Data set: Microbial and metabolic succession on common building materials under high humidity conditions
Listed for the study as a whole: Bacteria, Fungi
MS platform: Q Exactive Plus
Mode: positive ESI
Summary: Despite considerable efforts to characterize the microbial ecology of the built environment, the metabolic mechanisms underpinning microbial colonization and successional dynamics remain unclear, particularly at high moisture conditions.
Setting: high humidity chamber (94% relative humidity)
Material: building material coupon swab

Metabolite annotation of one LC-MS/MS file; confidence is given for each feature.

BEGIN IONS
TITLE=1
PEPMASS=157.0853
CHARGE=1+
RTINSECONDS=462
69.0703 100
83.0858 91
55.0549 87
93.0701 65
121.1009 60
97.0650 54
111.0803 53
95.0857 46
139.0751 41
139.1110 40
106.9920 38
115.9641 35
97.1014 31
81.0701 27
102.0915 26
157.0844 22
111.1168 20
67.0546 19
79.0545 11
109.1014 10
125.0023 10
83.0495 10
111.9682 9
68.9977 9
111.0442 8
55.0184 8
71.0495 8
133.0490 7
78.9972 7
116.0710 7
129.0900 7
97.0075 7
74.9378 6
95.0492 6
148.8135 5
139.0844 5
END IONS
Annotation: Ion formula C8H13O3+; adduct and structure open.
Assigned peaks: 55.0184 = C3H3O+ | 55.0549 = C4H7+ | 67.0546 = C5H7+ (loss of C3H6O3) | 68.9977 = C3HO2+ (loss of C5H12O) | 69.0703 = C5H9+ (loss of C3H4O3) | 71.0495 = C4H7O+ (loss of C4H6O2) | 79.0545 = C6H7+ (loss of C2H6O3) | 81.0701 = C6H9+ (loss of C2H4O3) | 83.0495 = C5H7O+ (loss of C3H6O2) | 83.0858 = C6H11+ (loss of C2H2O3) | 93.0701 = C7H9+ (loss of CH2O2 + H2O) | 95.0492 = C6H7O+ (loss of C2H6O2) | 95.0857 = C7H11+ (loss of CH2O3) | 97.0650 = C6H9O+ (loss of C2H4O2) | 111.0442 = C6H7O2+ (loss of C2H6O) | 111.0803 = C7H11O+ (loss of CH2O2) | 129.0900 = C7H13O2+ (loss of CO) | 139.0751 = C8H11O2+ (loss of H2O) | 157.0844 = C8H13O3+ (precursor)

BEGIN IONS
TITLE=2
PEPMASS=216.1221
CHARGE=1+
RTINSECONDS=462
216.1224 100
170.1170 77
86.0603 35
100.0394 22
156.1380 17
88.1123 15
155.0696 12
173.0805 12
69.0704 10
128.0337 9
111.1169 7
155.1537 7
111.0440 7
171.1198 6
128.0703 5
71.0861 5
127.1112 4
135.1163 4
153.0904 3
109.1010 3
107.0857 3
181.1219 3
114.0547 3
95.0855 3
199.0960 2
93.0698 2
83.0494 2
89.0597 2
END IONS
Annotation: Likely formula C10H17NO4 ([M+H]+, ion C10H18NO4+).
Assigned peaks: 69.0704 = C5H9+ | 71.0861 = C5H11+ | 86.0603 = C4H8NO+ | 88.1123 = C5H14N+ | 100.0394 = C4H6NO2+ | 107.0857 = C8H11+ | 109.1010 = C8H13+ | 111.0440 = C6H7O2+ | 111.1169 = C8H15+ | 127.1112 = C8H15O+ (loss of C2H3NO3) | 128.0337 = C5H6NO3+ (loss of C5H12O) | 128.0703 = C6H10NO2+ (loss of C4H8O2) | 153.0904 = C9H13O2+ (loss of CH5NO2) | 155.0696 = C8H11O3+ (loss of C2H7NO) | 170.1170 = C9H16NO2+ (loss of CH2O2) | 173.0805 = C8H13O4+ (loss of C2H5N) | 216.1224 = C10H18NO4+ (precursor)

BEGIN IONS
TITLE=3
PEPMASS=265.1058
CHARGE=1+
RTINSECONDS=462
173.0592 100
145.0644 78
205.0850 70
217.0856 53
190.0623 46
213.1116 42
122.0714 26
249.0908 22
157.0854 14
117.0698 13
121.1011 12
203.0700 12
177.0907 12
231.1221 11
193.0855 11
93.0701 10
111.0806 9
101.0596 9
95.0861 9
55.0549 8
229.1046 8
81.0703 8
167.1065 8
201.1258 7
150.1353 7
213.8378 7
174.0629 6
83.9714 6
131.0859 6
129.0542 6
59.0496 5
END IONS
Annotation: Ion formula C14H17O5+; adduct and structure open.
Assigned peaks: 55.0549 = C4H7+ | 59.0496 = C3H7O+ | 81.0703 = C6H9+ | 93.0701 = C7H9+ | 95.0861 = C7H11+ | 101.0596 = C5H9O2+ | 111.0806 = C7H11O+ | 117.0698 = C9H9+ | 121.1011 = C9H13+ | 129.0542 = C6H9O3+ | 131.0859 = C10H11+ | 145.0644 = C10H9O+ | 157.0854 = C8H13O3+ | 167.1065 = C10H15O2+ (loss of C4H2O3) | 173.0592 = C11H9O2+ (loss of C3H8O3) | 177.0907 = C11H13O2+ (loss of C3H4O3) | 190.0623 = C11H10O3+• | 193.0855 = C11H13O3+ (loss of C3H4O2) | 203.0700 = C12H11O3+ (loss of C2H6O2) | 205.0850 = C12H13O3+ (loss of C2H4O2) | 217.0856 = C13H13O3+ (loss of CH4O2)

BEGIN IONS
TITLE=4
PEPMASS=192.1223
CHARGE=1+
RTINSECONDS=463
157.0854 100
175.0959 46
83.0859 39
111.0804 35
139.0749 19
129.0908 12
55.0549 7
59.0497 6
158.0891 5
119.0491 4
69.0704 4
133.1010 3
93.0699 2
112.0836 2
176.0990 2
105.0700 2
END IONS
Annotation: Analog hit: gamma-Octanolactone | CCCCC1CCC(=O)O1 | [M+NH4]+ | delta +31.9898 | +O2. 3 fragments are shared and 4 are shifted. So [M+NH4]+ of C8H14O4. Most simply two more oxygens, position undetermined. The link is tentative.
Assigned peaks: 55.0549 = C4H7+ | 69.0704 = C5H9+ | 83.0859 = C6H11+ | 129.0908 = C7H13O2+ (loss of CH5NO2) | 139.0749 = C8H11O2+ (loss of 2 H2O + NH3) | 157.0854 = C8H13O3+ (loss of H2O + NH3) | 175.0959 = C8H15O4+ (loss of NH3)

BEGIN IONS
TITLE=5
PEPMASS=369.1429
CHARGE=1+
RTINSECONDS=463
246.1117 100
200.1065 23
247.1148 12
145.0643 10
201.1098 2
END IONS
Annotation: Ion formula C20H21N2O5+; adduct and structure open.
Assigned peaks: 145.0643 = C10H9O+ | 200.1065 = C13H14NO+ | 246.1117 = C14H16NO3+

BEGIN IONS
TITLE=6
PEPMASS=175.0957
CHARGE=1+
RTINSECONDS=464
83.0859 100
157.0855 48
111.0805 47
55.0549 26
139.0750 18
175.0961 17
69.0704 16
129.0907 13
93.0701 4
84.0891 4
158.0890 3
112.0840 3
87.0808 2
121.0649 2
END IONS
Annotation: C8H14O4, seen as [M+H]+. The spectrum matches Suberic acid, O=C(O)CCCCCCC(=O)O (MSI level 2). Co-elutes with 4, which gives this ion as a fragment: possibly formed in the source.
Assigned peaks: 55.0549 = C4H7+ | 69.0704 = C5H9+ | 83.0859 = C6H11+ (loss of C2H4O4) | 87.0808 = C5H11O+ (loss of C3H4O3) | 93.0701 = C7H9+ (loss of CH6O4) | 111.0805 = C7H11O+ (loss of CH2O2 + H2O) | 121.0649 = C8H9O+ (loss of 3 H2O) | 129.0907 = C7H13O2+ (loss of CH2O2) | 139.0750 = C8H11O2+ (loss of 2 H2O) | 157.0855 = C8H13O3+ (loss of H2O) | 175.0961 = C8H15O4+ (precursor)

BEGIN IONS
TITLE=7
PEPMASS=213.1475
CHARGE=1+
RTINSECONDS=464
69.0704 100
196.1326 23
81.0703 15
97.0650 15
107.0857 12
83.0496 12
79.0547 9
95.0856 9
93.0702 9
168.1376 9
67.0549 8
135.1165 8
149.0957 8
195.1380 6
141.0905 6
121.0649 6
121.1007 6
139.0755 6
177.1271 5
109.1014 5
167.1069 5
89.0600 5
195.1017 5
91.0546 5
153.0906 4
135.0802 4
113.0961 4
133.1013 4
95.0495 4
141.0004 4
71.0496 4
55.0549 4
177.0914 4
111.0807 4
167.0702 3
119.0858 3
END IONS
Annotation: Ion formula C12H21O3+; adduct and structure open.
Assigned peaks: 67.0549 = C5H7+ | 69.0704 = C5H9+ | 79.0547 = C6H7+ | 81.0703 = C6H9+ | 83.0496 = C5H7O+ | 91.0546 = C7H7+ | 93.0702 = C7H9+ | 95.0495 = C6H7O+ | 95.0856 = C7H11+ | 97.0650 = C6H9O+ | 107.0857 = C8H11+ | 109.1014 = C8H13+ | 113.0961 = C7H13O+ | 121.1007 = C9H13+ (loss of C3H8O3) | 133.1013 = C10H13+ (loss of C2H8O3) | 135.0802 = C9H11O+ (loss of C3H10O2) | 135.1165 = C10H15+ (loss of C2H6O3) | 139.0755 = C8H11O2+ (loss of C4H10O) | 141.0905 = C8H13O2+ (loss of C4H8O) | 149.0957 = C10H13O+ (loss of C2H8O2) | 153.0906 = C9H13O2+ (loss of C3H8O) | 167.1069 = C10H15O2+ (loss of C2H6O) | 177.1271 = C12H17O+ (loss of 2 H2O) | 195.1380 = C12H19O2+ (loss of H2O)

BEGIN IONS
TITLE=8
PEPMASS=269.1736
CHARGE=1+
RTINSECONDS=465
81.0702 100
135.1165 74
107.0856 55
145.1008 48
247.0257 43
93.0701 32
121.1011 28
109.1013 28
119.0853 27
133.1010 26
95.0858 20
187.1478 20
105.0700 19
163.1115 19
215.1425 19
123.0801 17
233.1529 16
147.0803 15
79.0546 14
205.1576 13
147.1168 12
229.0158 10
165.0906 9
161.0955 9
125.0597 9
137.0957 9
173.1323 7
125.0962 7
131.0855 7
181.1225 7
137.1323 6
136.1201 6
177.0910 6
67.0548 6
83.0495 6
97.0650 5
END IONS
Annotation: Likely formula C15H24O4 ([M+H]+, ion C15H25O4+).
Assigned peaks: 67.0548 = C5H7+ | 79.0546 = C6H7+ | 81.0702 = C6H9+ | 83.0495 = C5H7O+ | 93.0701 = C7H9+ | 95.0858 = C7H11+ | 97.0650 = C6H9O+ | 105.0700 = C8H9+ | 107.0856 = C8H11+ | 109.1013 = C8H13+ | 119.0853 = C9H11+ | 121.1011 = C9H13+ | 123.0801 = C8H11O+ | 125.0597 = C7H9O2+ | 125.0962 = C8H13O+ | 131.0855 = C10H11+ | 133.1010 = C10H13+ | 135.1165 = C10H15+ | 137.0957 = C9H13O+ | 137.1323 = C10H17+ | 145.1008 = C11H13+ | 147.0803 = C10H11O+ | 147.1168 = C11H15+ | 163.1115 = C11H15O+ | 165.0906 = C10H13O2+ | 173.1323 = C13H17+ (loss of C2H8O4) | 181.1225 = C11H17O2+ (loss of C4H8O2) | 187.1478 = C14H19+ (loss of CH6O4) | 205.1576 = C14H21O+ (loss of CH2O2 + H2O) | 215.1425 = C15H19O+ (loss of 3 H2O) | 233.1529 = C15H21O2+ (loss of 2 H2O)

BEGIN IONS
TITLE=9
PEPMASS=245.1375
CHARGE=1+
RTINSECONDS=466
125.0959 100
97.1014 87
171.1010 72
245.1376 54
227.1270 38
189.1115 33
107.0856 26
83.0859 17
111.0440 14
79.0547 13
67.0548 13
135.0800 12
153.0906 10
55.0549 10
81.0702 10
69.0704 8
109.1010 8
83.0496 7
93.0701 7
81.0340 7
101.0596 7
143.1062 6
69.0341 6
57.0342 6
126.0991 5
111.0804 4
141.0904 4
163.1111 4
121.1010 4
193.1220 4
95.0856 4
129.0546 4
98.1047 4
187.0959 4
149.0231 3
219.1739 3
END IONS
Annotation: Level 3: related to the [M+H]+ ion of Azelaic acid, O=C(O)CCCCCCCC(=O)O, with +C3H4O (+56.0262 Da). 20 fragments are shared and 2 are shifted. Formula C12H20O5, [M+H]+. Treat the relationship as a lead only.
Assigned peaks: 55.0549 = C4H7+ | 67.0548 = C5H7+ | 69.0341 = C4H5O+ | 69.0704 = C5H9+ | 79.0547 = C6H7+ | 81.0702 = C6H9+ | 83.0496 = C5H7O+ | 83.0859 = C6H11+ | 93.0701 = C7H9+ | 97.1014 = C7H13+ | 107.0856 = C8H11+ | 109.1010 = C8H13+ | 111.0440 = C6H7O2+ | 111.0804 = C7H11O+ | 125.0959 = C8H13O+ | 129.0546 = C6H9O3+ | 135.0800 = C9H11O+ | 141.0904 = C8H13O2+ | 143.1062 = C8H15O2+ | 153.0906 = C9H13O2+ (loss of C3H8O3) | 163.1111 = C11H15O+ (loss of CH6O4) | 171.1010 = C9H15O3+ (loss of C3H6O2) | 189.1115 = C9H17O4+ (loss of C3H4O) | 227.1270 = C12H19O4+ (loss of H2O) | 245.1376 = C12H21O5+ (precursor)

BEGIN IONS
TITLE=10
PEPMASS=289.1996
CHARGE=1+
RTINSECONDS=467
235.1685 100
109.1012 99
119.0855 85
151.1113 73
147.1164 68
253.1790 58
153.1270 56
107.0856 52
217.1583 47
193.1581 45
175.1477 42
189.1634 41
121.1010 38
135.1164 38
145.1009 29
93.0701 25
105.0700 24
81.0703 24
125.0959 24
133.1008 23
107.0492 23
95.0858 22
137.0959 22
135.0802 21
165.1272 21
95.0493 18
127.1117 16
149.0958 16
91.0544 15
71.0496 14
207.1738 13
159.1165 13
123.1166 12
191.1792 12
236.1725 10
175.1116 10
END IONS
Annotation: Likely formula C15H28O5 ([M+H]+, ion C15H29O5+).
Assigned peaks: 71.0496 = C4H7O+ | 81.0703 = C6H9+ | 91.0544 = C7H7+ | 93.0701 = C7H9+ | 95.0493 = C6H7O+ | 95.0858 = C7H11+ | 105.0700 = C8H9+ | 107.0492 = C7H7O+ | 107.0856 = C8H11+ | 109.1012 = C8H13+ | 119.0855 = C9H11+ | 121.1010 = C9H13+ | 123.1166 = C9H15+ | 125.0959 = C8H13O+ | 127.1117 = C8H15O+ | 133.1008 = C10H13+ | 135.0802 = C9H11O+ | 135.1164 = C10H15+ | 137.0959 = C9H13O+ | 145.1009 = C11H13+ | 147.1164 = C11H15+ | 149.0958 = C10H13O+ | 151.1113 = C10H15O+ | 153.1270 = C10H17O+ | 159.1165 = C12H15+ | 175.1116 = C12H15O+ | 175.1477 = C13H19+ | 189.1634 = C14H21+ | 191.1792 = C14H23+ (loss of CH6O5) | 193.1581 = C13H21O+ (loss of C2H8O4) | 207.1738 = C14H23O+ (loss of CH6O4) | 217.1583 = C15H21O+ (loss of H8O4) | 235.1685 = C15H23O2+ (loss of 3 H2O) | 253.1790 = C15H25O3+ (loss of 2 H2O)

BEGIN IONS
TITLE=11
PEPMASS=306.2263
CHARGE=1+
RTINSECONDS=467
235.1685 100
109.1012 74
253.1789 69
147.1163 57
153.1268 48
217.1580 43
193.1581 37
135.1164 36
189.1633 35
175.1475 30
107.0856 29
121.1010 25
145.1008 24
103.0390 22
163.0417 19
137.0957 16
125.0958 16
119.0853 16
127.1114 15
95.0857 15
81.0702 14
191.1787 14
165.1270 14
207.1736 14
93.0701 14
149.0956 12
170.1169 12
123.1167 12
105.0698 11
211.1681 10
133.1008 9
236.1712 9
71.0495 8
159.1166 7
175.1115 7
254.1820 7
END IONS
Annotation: Ion formula C15H32NO5+; adduct and structure open.
Assigned peaks: 71.0495 = C4H7O+ | 81.0702 = C6H9+ | 93.0701 = C7H9+ | 95.0857 = C7H11+ | 103.0390 = C4H7O3+ | 105.0698 = C8H9+ | 107.0856 = C8H11+ | 109.1012 = C8H13+ | 119.0853 = C9H11+ | 121.1010 = C9H13+ | 123.1167 = C9H15+ | 125.0958 = C8H13O+ | 127.1114 = C8H15O+ | 133.1008 = C10H13+ | 135.1164 = C10H15+ | 137.0957 = C9H13O+ | 145.1008 = C11H13+ | 147.1163 = C11H15+ | 149.0956 = C10H13O+ | 153.1268 = C10H17O+ | 159.1166 = C12H15+ | 165.1270 = C11H17O+ | 175.1115 = C12H15O+ | 175.1475 = C13H19+ | 189.1633 = C14H21+ | 191.1787 = C14H23+ | 193.1581 = C13H21O+ | 207.1736 = C14H23O+ (loss of CH9NO4) | 211.1681 = C13H23O2+ (loss of C2H9NO3) | 217.1580 = C15H21O+ (loss of H11NO4) | 235.1685 = C15H23O2+ (loss of H9NO3) | 253.1789 = C15H25O3+ (loss of 2 H2O + NH3)

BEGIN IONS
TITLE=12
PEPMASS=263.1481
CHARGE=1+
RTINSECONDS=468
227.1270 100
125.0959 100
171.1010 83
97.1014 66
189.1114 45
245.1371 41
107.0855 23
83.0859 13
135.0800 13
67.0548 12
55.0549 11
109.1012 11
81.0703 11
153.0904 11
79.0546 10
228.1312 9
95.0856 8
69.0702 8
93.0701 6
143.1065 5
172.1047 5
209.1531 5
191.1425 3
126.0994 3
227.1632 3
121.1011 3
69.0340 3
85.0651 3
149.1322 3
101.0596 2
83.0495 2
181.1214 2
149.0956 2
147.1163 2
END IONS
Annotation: C12H22O6, [M+H]+: MG 9:1;O2 or an isomer (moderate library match). Belongs to monoacylglycerol.
Assigned peaks: 55.0549 = C4H7+ | 67.0548 = C5H7+ | 69.0340 = C4H5O+ | 69.0702 = C5H9+ | 79.0546 = C6H7+ | 81.0703 = C6H9+ | 83.0495 = C5H7O+ | 83.0859 = C6H11+ | 93.0701 = C7H9+ | 95.0856 = C7H11+ | 97.1014 = C7H13+ | 107.0855 = C8H11+ | 109.1012 = C8H13+ | 125.0959 = C8H13O+ | 135.0800 = C9H11O+ | 143.1065 = C8H15O2+ | 153.0904 = C9H13O2+ | 171.1010 = C9H15O3+ (loss of C3H8O3) | 189.1114 = C9H17O4+ (loss of C3H6O2) | 227.1270 = C12H19O4+ (loss of 2 H2O) | 245.1371 = C12H21O5+ (loss of H2O)

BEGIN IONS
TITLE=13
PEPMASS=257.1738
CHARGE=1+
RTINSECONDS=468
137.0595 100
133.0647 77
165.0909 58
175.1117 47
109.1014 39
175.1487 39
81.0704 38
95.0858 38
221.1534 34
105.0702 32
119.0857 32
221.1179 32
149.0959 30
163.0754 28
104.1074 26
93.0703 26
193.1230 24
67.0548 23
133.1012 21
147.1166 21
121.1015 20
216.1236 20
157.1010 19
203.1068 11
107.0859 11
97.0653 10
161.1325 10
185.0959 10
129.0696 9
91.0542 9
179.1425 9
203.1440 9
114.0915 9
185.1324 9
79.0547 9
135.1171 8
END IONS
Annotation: Likely formula C14H24O4 ([M+H]+, ion C14H25O4+).
Assigned peaks: 67.0548 = C5H7+ | 79.0547 = C6H7+ | 81.0704 = C6H9+ | 91.0542 = C7H7+ | 93.0703 = C7H9+ | 95.0858 = C7H11+ | 97.0653 = C6H9O+ | 105.0702 = C8H9+ | 107.0859 = C8H11+ | 109.1014 = C8H13+ | 119.0857 = C9H11+ | 121.1015 = C9H13+ | 129.0696 = C10H9+ | 133.0647 = C9H9O+ | 133.1012 = C10H13+ | 135.1171 = C10H15+ | 137.0595 = C8H9O2+ | 147.1166 = C11H15+ | 157.1010 = C12H13+ | 161.1325 = C12H17+ (loss of C2H8O4) | 175.1117 = C12H15O+ (loss of C2H10O3) | 175.1487 = C13H19+ (loss of CH6O4) | 179.1425 = C12H19O+ (loss of C2H6O3) | 185.1324 = C14H17+ (loss of H8O4) | 193.1230 = C12H17O2+ (loss of C2H8O2) | 221.1534 = C14H21O2+ (loss of 2 H2O)

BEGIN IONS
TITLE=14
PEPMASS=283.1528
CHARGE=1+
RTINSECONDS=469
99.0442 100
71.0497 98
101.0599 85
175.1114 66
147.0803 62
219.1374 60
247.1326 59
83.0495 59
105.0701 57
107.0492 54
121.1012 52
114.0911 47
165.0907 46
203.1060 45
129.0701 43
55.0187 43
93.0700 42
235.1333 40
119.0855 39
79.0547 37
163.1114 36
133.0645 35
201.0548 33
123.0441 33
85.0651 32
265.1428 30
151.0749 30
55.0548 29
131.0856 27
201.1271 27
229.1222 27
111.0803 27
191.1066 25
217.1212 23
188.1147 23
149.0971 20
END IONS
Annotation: Likely formula C15H22O5 ([M+H]+, ion C15H23O5+).
Possible structures for C15H22O5 [M+H]+ (probability): artemisinin, CC1CCC2C(C)C(=O)OC3OC4(C)CCC1C32OO4 17% | 2,5,8,11,14-Pentadecanepentone, CC(=O)CCC(=O)CCC(=O)CCC(=O)CCC(C)=O 4% | 1-hydroxypentadec-14-ene-3,6,9,12-tetrone, C=CCC(=O)CCC(=O)CCC(=O)CCC(=O)CCO 4% | 4,4-bis(2-oxopropyl)nonane-2,5,8-trione, CC(=O)CCC(=O)C(CC(C)=O)(CC(C)=O)CC(C)=O 3% | C=C1C(=O)OC(CC(C)=O)C1CC(=O)C(C)CCCO 3% | other 69%
Assigned peaks: 55.0187 = C3H3O+ | 55.0548 = C4H7+ | 71.0497 = C4H7O+ | 79.0547 = C6H7+ | 83.0495 = C5H7O+ | 85.0651 = C5H9O+ | 93.0700 = C7H9+ | 99.0442 = C5H7O2+ | 101.0599 = C5H9O2+ | 105.0701 = C8H9+ | 107.0492 = C7H7O+ | 111.0803 = C7H11O+ | 119.0855 = C9H11+ | 121.1012 = C9H13+ | 123.0441 = C7H7O2+ | 129.0701 = C10H9+ | 131.0856 = C10H11+ | 133.0645 = C9H9O+ | 147.0803 = C10H11O+ | 151.0749 = C9H11O2+ | 163.1114 = C11H15O+ | 165.0907 = C10H13O2+ | 175.1114 = C12H15O+ | 191.1066 = C12H15O2+ (loss of C3H8O3) | 201.1271 = C14H17O+ (loss of CH6O4) | 203.1060 = C13H15O2+ (loss of C2H8O3) | 217.1212 = C14H17O2+ (loss of CH6O3) | 219.1374 = C14H19O2+ (loss of CH2O2 + H2O) | 229.1222 = C15H17O2+ (loss of 3 H2O) | 235.1333 = C14H19O3+ (loss of CH4O2) | 247.1326 = C15H19O3+ (loss of 2 H2O) | 265.1428 = C15H21O4+ (loss of H2O)

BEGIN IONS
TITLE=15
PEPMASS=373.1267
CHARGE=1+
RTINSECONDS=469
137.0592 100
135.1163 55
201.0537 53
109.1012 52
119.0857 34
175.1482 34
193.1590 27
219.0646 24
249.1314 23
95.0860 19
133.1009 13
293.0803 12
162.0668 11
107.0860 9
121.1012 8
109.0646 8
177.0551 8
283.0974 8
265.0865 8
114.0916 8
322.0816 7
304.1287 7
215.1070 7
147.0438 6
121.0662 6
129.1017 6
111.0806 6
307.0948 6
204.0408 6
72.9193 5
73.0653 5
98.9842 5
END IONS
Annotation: Level 4: C20H20O7 | [M+H]+.
Assigned peaks: 73.0653 = C4H9O+ | 95.0860 = C7H11+ | 107.0860 = C8H11+ | 109.0646 = C7H9O+ | 109.1012 = C8H13+ | 111.0806 = C7H11O+ | 119.0857 = C9H11+ | 121.1012 = C9H13+ | 133.1009 = C10H13+ | 135.1163 = C10H15+ | 137.0592 = C8H9O2+ | 147.0438 = C9H7O2+ | 162.0668 = C10H10O2+• | 177.0551 = C10H9O3+ | 201.0537 = C12H9O3+ | 215.1070 = C14H15O2+ | 219.0646 = C12H11O4+ | 265.0865 = C17H13O3+ | 283.0974 = C17H15O4+ (loss of C3H6O3) | 293.0803 = C18H13O4+ (loss of C2H8O3) | 307.0948 = C19H15O4+ (loss of CH6O3)

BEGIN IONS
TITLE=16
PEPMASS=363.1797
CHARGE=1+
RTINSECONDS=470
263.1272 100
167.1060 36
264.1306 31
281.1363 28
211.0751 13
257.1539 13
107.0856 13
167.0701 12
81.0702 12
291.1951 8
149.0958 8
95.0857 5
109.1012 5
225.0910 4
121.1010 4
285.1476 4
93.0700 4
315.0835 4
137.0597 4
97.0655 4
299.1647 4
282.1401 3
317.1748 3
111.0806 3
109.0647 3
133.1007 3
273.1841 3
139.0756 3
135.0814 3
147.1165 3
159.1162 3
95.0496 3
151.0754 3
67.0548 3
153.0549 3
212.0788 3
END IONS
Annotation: Likely formula C20H26O6 ([M+H]+, ion C20H27O6+).
Assigned peaks: 81.0702 = C6H9+ | 95.0857 = C7H11+ | 107.0856 = C8H11+ | 109.1012 = C8H13+ | 121.1010 = C9H13+ | 149.0958 = C10H13O+ | 167.0701 = C9H11O3+ | 167.1060 = C10H15O2+ | 257.1539 = C17H21O2+ | 263.1272 = C15H19O4+ | 291.1951 = C18H27O3+ (loss of C2O3)

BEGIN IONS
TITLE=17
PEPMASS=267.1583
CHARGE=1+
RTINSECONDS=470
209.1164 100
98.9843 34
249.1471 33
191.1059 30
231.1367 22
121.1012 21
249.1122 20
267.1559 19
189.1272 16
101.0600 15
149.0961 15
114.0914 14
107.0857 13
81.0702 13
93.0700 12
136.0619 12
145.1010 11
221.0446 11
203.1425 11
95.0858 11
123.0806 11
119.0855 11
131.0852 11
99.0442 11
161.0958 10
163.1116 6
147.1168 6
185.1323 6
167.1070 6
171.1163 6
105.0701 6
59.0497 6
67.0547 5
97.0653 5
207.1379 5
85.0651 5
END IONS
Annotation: Ion formula C15H23O4+; adduct and structure open.
Assigned peaks: 59.0497 = C3H7O+ | 67.0547 = C5H7+ | 81.0702 = C6H9+ | 85.0651 = C5H9O+ | 93.0700 = C7H9+ | 95.0858 = C7H11+ | 97.0653 = C6H9O+ | 99.0442 = C5H7O2+ | 101.0600 = C5H9O2+ | 105.0701 = C8H9+ | 107.0857 = C8H11+ | 119.0855 = C9H11+ | 121.1012 = C9H13+ | 123.0806 = C8H11O+ | 131.0852 = C10H11+ | 145.1010 = C11H13+ | 147.1168 = C11H15+ | 149.0961 = C10H13O+ | 161.0958 = C11H13O+ | 163.1116 = C11H15O+ | 167.1070 = C10H15O2+ | 171.1163 = C13H15+ (loss of C2H8O4) | 185.1323 = C14H17+ (loss of CH6O4) | 189.1272 = C13H17O+ (loss of C2H6O3) | 191.1059 = C12H15O2+ (loss of C3H8O2) | 203.1425 = C14H19O+ (loss of CH2O2 + H2O) | 207.1379 = C13H19O2+ (loss of C2H4O2) | 209.1164 = C12H17O3+ (loss of C3H6O) | 231.1367 = C15H19O2+ (loss of 2 H2O) | 249.1471 = C15H21O3+ (loss of H2O) | 267.1559 = C15H23O4+ (precursor)

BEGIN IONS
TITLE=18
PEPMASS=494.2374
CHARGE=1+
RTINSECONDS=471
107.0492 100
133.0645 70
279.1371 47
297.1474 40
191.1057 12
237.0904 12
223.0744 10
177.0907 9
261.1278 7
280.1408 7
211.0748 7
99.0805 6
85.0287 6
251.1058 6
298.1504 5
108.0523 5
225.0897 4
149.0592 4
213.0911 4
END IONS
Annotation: Likely formula C25H32O9 ([M+NH4]+, ion C25H36NO9+).
Possible structures for C25H32O9 [M+NH4]+ (probability): O=C(CCc1ccc(O)cc1)CC(CCc1ccc(O)cc1)OC1OC(CO)C(O)C(O)C1O 30% | other 70%
Assigned peaks: 85.0287 = C4H5O2+ | 99.0805 = C6H11O+ | 107.0492 = C7H7O+ | 133.0645 = C9H9O+ | 177.0907 = C11H13O2+ | 191.1057 = C12H15O2+ | 211.0748 = C14H11O2+ | 223.0744 = C15H11O2+ | 225.0897 = C15H13O2+ | 237.0904 = C16H13O2+ | 251.1058 = C17H15O2+ | 261.1278 = C19H17O+ | 297.1474 = C19H21O3+
